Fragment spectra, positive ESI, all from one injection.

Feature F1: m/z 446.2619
{86.097, 100%} C5H12N+ | {201.124, 28%} C9H17N2O3+ | {132.102, 28%} C6H14NO2+ | {171.113, 26%} C8H15N2O2+ | {315.167, 18%} C13H23N4O5+ | {219.134, 18%} C9H19N2O4+ | {173.129, 16%} C8H17N2O2+ | {145.061, 15%} C5H9N2O3+ | {258.145, 14%} C11H20N3O4+ | {228.135, 14%} C10H18N3O3+ | {202.083, 13%} C7H12N3O4+ | {70.066, 11%} C4H8N+ | {72.082, 11%} C4H10N+ | {297.156, 9%} C13H21N4O4+ | {129.103, 8%} C6H13N2O+ | {143.118, 7%} C7H15N2O+ | {116.071, 6%} C5H10NO2+ | {269.161, 6%}
-> Likely formula C19H35N5O7 ([M+H]+, ion C19H36N5O7+). Elutes at 8.4 min.

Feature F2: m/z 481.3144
{209.140, 100%} | {237.135, 77%} C11H17N4O2+ | {110.072, 69%} C5H8N3+ | {251.151, 38%} C12H19N4O2+ | {223.156, 37%} | {332.209, 31%} C17H26N5O2+ | {86.097, 22%} C5H12N+ | {70.066, 21%} C4H8N+ | {136.076, 17%} C8H10NO+ | {116.071, 13%} C5H10NO2+ | {346.224, 12%} C18H28N5O2+ | {138.066, 11%} C6H8N3O+ | {120.081, 10%} C8H10N+ | {164.119, 9%} C9H14N3+ | {72.082, 9%} C4H10N+ | {84.082, 9%} C5H10N+ | {253.094, 9%} C10H13N4O4+ | {207.113, 8%} C11H15N2O2+
-> Likely formula C23H40N6O5 ([M+H]+, ion C23H41N6O5+). Likely class: Polypeptides. Elutes at 8.4 min.

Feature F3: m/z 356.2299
{356.229, 100%} C16H30N5O4+ precursor | {116.071, 59%} C5H10NO2+ | {86.097, 39%} C5H12N+ | {70.066, 38%} C4H8N+ | {142.098, 26%} C6H12N3O+ | {72.082, 20%} C4H10N+ | {84.081, 17%} C5H10N+ | {241.166, 16%} C11H21N4O2+ | {110.072, 13%} C5H8N3+ | {224.140, 13%} C11H18N3O2+ | {156.077, 13%} C6H10N3O2+ | {259.177, 12%} C11H23N4O3+ | {196.145, 10%} C10H18N3O+ | {84.045, 8%} C4H6NO+ | {213.172, 7%} C10H21N4O+ | {100.076, 6%} C5H10NO+ | {129.103, 6%} C6H13N2O+ | {88.040, 6%} C3H6NO2+
-> Likely formula C16H29N5O4 ([M+H]+, ion C16H30N5O4+). Elutes at 8.4 min.
Ranked candidates for C16H29N5O4 [M+H]+: CC(C)C(NC(=O)CCCCN=C(N)N)C(=O)N1CCCC1C(=O)O (in silico): 0.13; something else: 0.87

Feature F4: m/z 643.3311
{227.103, 100%} C10H15N2O4+ | {70.066, 70%} C4H8N+ | {199.108, 40%} C9H15N2O3+ | {340.188, 25%} C16H26N3O5+ | {86.097, 19%} C5H12N+ | {171.113, 14%} C8H15N2O2+ | {445.231, 13%} C19H33N4O8+ | {116.071, 9%} C5H10NO2+ | {72.082, 9%} C4H10N+ | {110.072, 8%} C5H8N3+ | {219.135, 8%} C9H19N2O4+ | {181.098, 7%} C9H13N2O2+ | {183.150, 6%} C10H19N2O+ | {215.140, 6%} C10H19N2O3+ | {106.050, 6%} C3H8NO3+ | {156.077, 6%} C6H10N3O2+ | {211.145, 5%} C11H19N2O2+ | {84.081, 5%} C5H10N+
-> Likely formula C28H46N6O11 ([M+H]+, ion C28H47N6O11+). Elutes at 8.4 min.

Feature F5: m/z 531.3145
{86.097, 100%} C5H12N+ | {200.140, 50%} C9H18N3O2+ | {70.066, 39%} C4H8N+ | {187.145, 39%} C9H19N2O2+ | {183.113, 31%} C9H15N2O2+ | {182.129, 28%} C9H16N3O+ | {228.135, 26%} C10H18N3O3+ | {311.172, 25%} | {72.082, 23%} C4H10N+ | {74.061, 22%} C3H8NO+ | {114.067, 22%} C4H8N3O+ | {215.140, 20%} C10H19N2O3+ | {210.124, 17%} C10H16N3O2+ | {116.071, 17%} C5H10NO2+ | {213.124, 16%} C10H17N2O3+ | {310.177, 12%} C15H24N3O4+ | {312.156, 12%} C14H22N3O5+ | {101.072, 12%} C4H9N2O+
-> Likely formula C23H42N6O8 ([M+H]+, ion C23H43N6O8+). Elutes at 8.4 min.

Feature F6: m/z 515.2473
{287.099, 100%} C10H15N4O6+ | {172.072, 65%} C6H10N3O3+ | {86.097, 59%} C5H12N+ | {70.066, 41%} C4H8N+ | {116.071, 40%} C5H10NO2+ | {270.073, 35%} C10H12N3O6+ | {269.089, 18%} | {72.082, 15%} C4H10N+ | {201.124, 13%} C9H17N2O3+ | {252.062, 13%} | {155.045, 12%} C6H7N2O3+ | {110.072, 10%} C5H8N3+ | {355.161, 10%} C15H23N4O6+ | {127.051, 10%} C5H7N2O2+ | {222.113, 10%} C12H16NO3+ | {84.081, 9%} C5H10N+ | {337.152, 9%} | {129.103, 8%} C6H13N2O+
-> Likely formula C21H34N6O9 ([M+H]+, ion C21H35N6O9+). Elutes at 8.4 min.

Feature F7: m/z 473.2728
{86.097, 100%} C5H12N+ | {228.135, 56%} C10H18N3O3+ | {70.066, 54%} C4H8N+ | {285.157, 35%} C12H21N4O4+ | {171.113, 24%} C8H15N2O2+ | {116.071, 24%} C5H10NO2+ | {72.082, 23%} C4H10N+ | {133.061, 21%} C4H9N2O3+ | {143.118, 20%} C7H15N2O+ | {353.219, 20%} C17H29N4O4+ | {200.140, 17%} C9H18N3O2+ | {201.124, 16%} C9H17N2O3+ | {313.224, 14%} C15H29N4O3+ | {240.135, 14%} C11H18N3O3+ | {129.103, 13%} C6H13N2O+ | {302.136, 13%} C12H20N3O6+ | {213.088, 12%} C9H13N2O4+ | {209.093, 11%} C10H13N2O3+
-> Composition C20H37N6O7+; not identified further. This ion alone may not settle the call. Elutes at 8.4 min.

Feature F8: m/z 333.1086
{316.082, 100%} C16H14NO6+ | {333.109, 61%} C16H17N2O6+ precursor | {315.098, 51%} C16H15N2O5+ | {298.072, 41%} C16H12NO5+ | {86.098, 18%} | {70.067, 15%} | {116.071, 12%} C5H10NO2+ | {84.083, 8%} | {72.083, 8%} | {262.072, 8%} C13H12NO5+ | {244.061, 6%} C13H10NO4+ | {110.073, 5%} | {317.086, 5%} | {279.077, 4%} C16H11N2O3+ | {297.088, 4%} C16H13N2O4+ | {120.081, 4%} | {84.046, 3%}
-> Ion formula probably C16H17N2O6+. Elutes at 8.5 min.

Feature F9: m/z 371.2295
{72.082, 100%} C4H10N+ | {116.071, 60%} C5H10NO2+ | {157.098, 43%} C7H13N2O2+ | {129.103, 26%} C6H13N2O+ | {70.066, 22%} C4H8N+ | {86.097, 20%} C5H12N+ | {215.140, 20%} C10H19N2O3+ | {285.010, 14%} | {91.058, 13%} | {211.145, 11%} C11H19N2O2+ | {73.048, 10%} | {84.082, 9%} C5H10N+ | {110.072, 8%} C5H8N3+ | {256.166, 6%} C12H22N3O3+ | {136.076, 5%} C8H10NO+ | {156.077, 4%} C6H10N3O2+ | {84.045, 4%} C4H6NO+ | {55.055, 3%}
-> Likely formula C17H30N4O5 ([M+H]+, ion C17H31N4O5+). Likely class: Polypeptides. Elutes at 8.5 min.
Ranked candidates for C17H30N4O5 [M+H]+: CC(C)C(N)C(=O)NCC(=O)NC(C(=O)N1CCCC1C(=O)O)C(C)C (in silico): 0.16; CC(C)C(NC(=O)CN)C(=O)NC(C(=O)N1CCCC1C(=O)O)C(C)C (in silico): 0.04; something else: 0.80

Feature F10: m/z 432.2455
{86.097, 100%} C5H12N+ | {173.129, 78%} C8H17N2O2+ | {215.103, 45%} C9H15N2O4+ | {201.124, 36%} C9H17N2O3+ | {87.056, 34%} C3H7N2O+ | {232.130, 33%} C9H18N3O4+ | {302.047, 27%} | {72.082, 24%} C4H10N+ | {198.077, 22%} C9H12NO4+ | {258.161, 18%} C15H20N3O+ | {70.066, 18%} C4H8N+ | {116.071, 17%} C5H10NO2+ | {127.087, 16%} C6H11N2O+ | {316.151, 16%} C13H22N3O6+ | {186.124, 15%} C8H16N3O2+ | {118.087, 12%} C5H12NO2+ | {173.093, 12%} C7H13N2O3+ | {129.103, 11%} C6H13N2O+
-> Likely formula C18H33N5O7 ([M+H]+, ion C18H34N5O7+). Elutes at 8.5 min.
Ranked candidates for C18H33N5O7 [M+H]+: CC(C)CC(NC(=O)C(N)CO)C(=O)NC(CC(N)=O)C(=O)NC(C(=O)O)C(C)C (in silico): 0.09; CCC(C)C(NC(=O)C(N)CO)C(=O)NC(CC(N)=O)C(=O)NC(C(=O)O)C(C)C (in silico): 0.03; something else: 0.88

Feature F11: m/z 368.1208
{252.073, 100%} C9H10N5O4+ | {86.097, 32%} C5H12N+ | {123.080, 27%} C6H9N3+• | {70.066, 24%} C4H8N+ | {116.071, 18%} C5H10NO2+ | {84.081, 16%} C5H10N+ | {203.049, 15%} | {129.103, 13%} C6H13N2O+ | {110.072, 12%} C5H8N3+ | {72.082, 11%} C4H10N+ | {120.081, 10%} C8H10N+ | {281.150, 9%} | {282.153, 8%} | {114.067, 7%} C4H8N3O+ | {201.124, 7%} | {84.045, 6%} C4H6NO+ | {234.063, 6%} | {156.077, 5%} C6H10N3O2+
-> Likely formula C14H17N5O7 ([M+H]+, ion C14H18N5O7+). Elutes at 8.5 min.
Ranked candidates for C14H17N5O7 [M+H]+: O=C(O)CC(Nc1ncnc2c1ncn2C1CC(O)C(CO)O1)C(=O)O (in silico): 0.22; something else: 0.78

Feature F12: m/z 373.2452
{72.082, 100%} C4H10N+ | {129.103, 35%} C6H13N2O+ | {217.155, 31%} C10H21N2O3+ | {157.098, 27%} C7H13N2O2+ | {86.097, 23%} C5H12N+ | {70.066, 17%} C4H8N+ | {116.071, 13%} C5H10NO2+ | {84.082, 12%} C5H10N+ | {211.145, 7%} C11H19N2O2+ | {110.072, 7%} C5H8N3+ | {156.077, 6%} C6H10N3O2+ | {201.124, 6%} C9H17N2O3+ | {120.081, 6%} C8H10N+ | {256.166, 5%} C12H22N3O3+ | {84.045, 5%} C4H6NO+ | {130.087, 5%} C6H12NO2+ | {147.113, 4%} | {136.076, 4%}
-> Likely formula C17H32N4O5 ([M+H]+, ion C17H33N4O5+). Elutes at 8.5 min.

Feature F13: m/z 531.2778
{86.097, 100%} C5H12N+ | {87.056, 26%} C3H7N2O+ | {171.113, 17%} C8H15N2O2+ | {230.077, 15%} C8H12N3O5+ | {287.099, 13%} C10H15N4O6+ | {172.072, 13%} C6H10N3O3+ | {247.129, 12%} C10H19N2O5+ | {355.162, 10%} C15H23N4O6+ | {70.066, 7%} C4H8N+ | {337.151, 7%} | {72.082, 6%} C4H10N+ | {202.083, 6%} C7H12N3O4+ | {201.124, 6%} C9H17N2O3+ | {285.156, 6%} | {400.184, 6%} C16H26N5O7+ | {270.073, 5%} C10H12N3O6+ | {143.118, 5%} C7H15N2O+ | {383.157, 5%} C16H23N4O7+
-> Likely formula C22H38N6O9 ([M+H]+, ion C22H39N6O9+). Elutes at 8.6 min.

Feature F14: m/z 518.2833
{171.113, 100%} C8H15N2O2+ | {143.118, 99%} C7H15N2O+ | {72.082, 37%} C4H10N+ | {102.055, 33%} C4H8NO2+ | {86.097, 32%} C5H12N+ | {300.156, 23%} C13H22N3O5+ | {201.124, 21%} C9H17N2O3+ | {120.066, 16%} C4H10NO3+ | {244.093, 16%} C9H14N3O5+ | {183.113, 13%} C9H15N2O2+ | {173.056, 13%} C6H9N2O4+ | {187.108, 10%} C8H15N2O3+ | {70.066, 8%} C4H8N+ | {129.103, 7%} C6H13N2O+ | {219.134, 7%} C9H19N2O4+ | {84.045, 7%} C4H6NO+ | {157.097, 7%} C7H13N2O2+ | {118.087, 7%} C5H12NO2+
-> Likely formula C22H39N5O9 ([M+H]+, ion C22H40N5O9+). Elutes at 8.6 min.

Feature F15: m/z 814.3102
{138.055, 100%} C7H8NO2+ | {126.055, 81%} C6H8NO2+ | {168.066, 62%} C8H10NO3+ | {186.076, 53%} C8H12NO4+ | {276.108, 50%} C11H18NO7+ | {144.066, 16%} C6H10NO3+ | {84.045, 12%} C4H6NO+ | {210.076, 8%} C10H12NO4+ | {150.055, 7%} C8H8NO2+ | {204.087, 6%} C8H14NO5+ | {109.029, 5%} C6H5O2+ | {98.061, 4%}
-> Composition C32H52N3O21+; not identified further. Elutes at 8.6 min.

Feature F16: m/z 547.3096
{299.136, 100%} | {72.082, 80%} C4H10N+ | {86.097, 69%} C5H12N+ | {159.077, 66%} C6H11N2O3+ | {70.066, 46%} C4H8N+ | {216.098, 45%} C8H14N3O4+ | {201.124, 34%} C9H17N2O3+ | {173.129, 32%} C8H17N2O2+ | {74.061, 28%} C3H8NO+ | {317.147, 26%} C12H21N4O6+ | {370.211, 23%} | {331.090, 22%} C11H15N4O8+ | {198.088, 20%} C8H12N3O3+ | {186.124, 20%} C8H16N3O2+ | {271.141, 20%} | {116.071, 19%} C5H10NO2+ | {84.081, 18%} C5H10N+ | {129.103, 18%} C6H13N2O+
-> Likely formula C23H42N6O9 ([M+H]+, ion C23H43N6O9+). Elutes at 8.6 min.

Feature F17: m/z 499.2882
{86.097, 100%} C5H12N+ | {257.161, 82%} C11H21N4O3+ | {271.141, 70%} C11H19N4O4+ | {72.082, 65%} C4H10N+ | {356.230, 60%} C16H30N5O4+ | {285.156, 44%} C12H21N4O4+ | {116.071, 41%} C5H10NO2+ | {70.066, 38%} C4H8N+ | {243.146, 34%} C10H19N4O3+ | {225.160, 22%} C12H21N2O2+ | {143.118, 20%} C7H15N2O+ | {157.097, 14%} C7H13N2O2+ | {84.081, 13%} C5H10N+ | {339.203, 13%} C16H27N4O4+ | {226.119, 13%} C10H16N3O3+ | {129.103, 12%} C6H13N2O+ | {169.097, 12%} C8H13N2O2+ | {200.140, 11%} C9H18N3O2+
-> Likely formula C22H38N6O7 ([M+H]+, ion C22H39N6O7+). Elutes at 8.6 min.

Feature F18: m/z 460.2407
{86.097, 100%} C5H12N+ | {230.077, 35%} C8H12N3O5+ | {143.118, 34%} C7H15N2O+ | {187.144, 27%} C9H19N2O2+ | {72.082, 25%} C4H10N+ | {70.066, 20%} C4H8N+ | {202.083, 16%} C7H12N3O4+ | {118.087, 16%} C5H12NO2+ | {263.176, 16%} C15H23N2O2+ | {171.113, 15%} C8H15N2O2+ | {116.071, 15%} C5H10NO2+ | {215.139, 12%} C10H19N2O3+ | {201.124, 12%} C9H17N2O3+ | {184.072, 11%} C7H10N3O3+ | {284.125, 8%} C12H18N3O5+ | {204.123, 8%} C9H18NO4+ | {272.161, 8%} C12H22N3O4+ | {74.061, 8%} C3H8NO+
-> Likely formula C19H33N5O8 ([M+H]+, ion C19H34N5O8+). Elutes at 8.6 min.

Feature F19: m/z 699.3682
{283.177, 100%} | {311.171, 93%} | {340.198, 79%} | {70.066, 77%} C4H8N+ | {212.103, 73%} C9H14N3O3+ | {368.193, 62%} | {439.267, 45%} | {229.130, 39%} | {155.082, 34%} C7H11N2O2+ | {467.262, 25%} | {422.240, 24%} | {72.081, 24%} C4H10N+ | {269.125, 23%} | {323.171, 16%} | {410.240, 16%} | {211.144, 16%} C11H19N2O2+ | {350.182, 15%} | {233.113, 14%}
-> Likely formula C30H50N8O11 ([M+H]+, ion C30H51N8O11+). Elutes at 8.6 min.

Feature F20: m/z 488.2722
{86.097, 100%} C5H12N+ | {72.082, 27%} C4H10N+ | {70.066, 21%} C4H8N+ | {102.056, 17%} C4H8NO2+ | {143.118, 17%} C7H15N2O+ | {129.066, 16%} C5H9N2O2+ | {240.098, 16%} C10H14N3O4+ | {171.113, 16%} C8H15N2O2+ | {187.072, 14%} C7H11N2O4+ | {243.134, 13%} C11H19N2O4+ | {84.045, 13%} C4H6NO+ | {116.071, 12%} C5H10NO2+ | {132.102, 11%} C6H14NO2+ | {258.109, 10%} C10H16N3O5+ | {159.077, 9%} C6H11N2O3+ | {228.135, 9%} C10H18N3O3+ | {244.093, 8%} C9H14N3O5+ | {215.139, 8%} C10H19N2O3+
-> Likely formula C21H37N5O8 ([M+H]+, ion C21H38N5O8+). Elutes at 8.7 min.

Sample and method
Source: Mus musculus
Instrument: Q-Exactive
Study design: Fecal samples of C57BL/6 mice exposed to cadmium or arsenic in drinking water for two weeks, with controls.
Medium: drinking water
Strain: C57BL/6
Method: nanoLC Q-Exactive positive DDA
Material: feces
Time: 2 weeks exposure
Title: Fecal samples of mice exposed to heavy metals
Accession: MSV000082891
